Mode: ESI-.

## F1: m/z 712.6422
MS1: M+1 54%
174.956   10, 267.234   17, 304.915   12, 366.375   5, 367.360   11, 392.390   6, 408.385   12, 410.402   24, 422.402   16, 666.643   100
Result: Likely formula C42H85NO4 ([M+HCOO]-, ion C43H86NO6-). Class: Sphingolipids. Estimated probability 0.93. Elutes at 10.1 min. Energy setting: 35.
Fragment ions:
666.643 = C42H84NO4- (loss of CH2O2)
422.402 = C27H52NO2-
410.402 = C26H52NO2-
408.385 = C26H50NO2-
392.390 = C26H50NO-
367.360 = C24H47O2-
366.375 = C24H48NO-
267.234 = C17H31O2-

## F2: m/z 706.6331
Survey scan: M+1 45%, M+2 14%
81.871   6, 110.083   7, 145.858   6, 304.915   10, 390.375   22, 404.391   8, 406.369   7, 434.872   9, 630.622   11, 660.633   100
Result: Likely formula C43H83NO3 ([M+HCOO]-, ion C44H84NO5-). Estimated probability 0.90. Elutes at 10.1 min. Energy setting: 35.
Fragment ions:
660.633 = C43H82NO3- (loss of CH2O2)
630.622 = C42H80NO2- (loss of C2H4O3)
406.369 = C26H48NO2-
404.391 = C27H50NO-
390.375 = C26H48NO-

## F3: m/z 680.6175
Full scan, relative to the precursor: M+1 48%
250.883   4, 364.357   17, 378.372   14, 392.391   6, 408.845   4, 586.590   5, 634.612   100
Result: The ion is C42H82NO5-. Class: Sphingolipids. Estimated probability 1.00. Elutes at 10.1 min. Energy setting: 35.
Fragment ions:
634.612 = C41H80NO3- (loss of CH2O2)
586.590 = C40H76NO- (loss of C2H6O4)
392.391 = C26H50NO-
378.372 = C25H48NO-
364.357 = C24H46NO-

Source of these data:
Organism or sample type: Homo sapiens
Instrument: Obitrap ID-X Tribrid
Run details: decomposition stage: Skeletonised; clinical group: deceased body donor; material: tibial bone; time: 872 days post-mortem; method: HILIC, negative ESI, metabolomics
Title: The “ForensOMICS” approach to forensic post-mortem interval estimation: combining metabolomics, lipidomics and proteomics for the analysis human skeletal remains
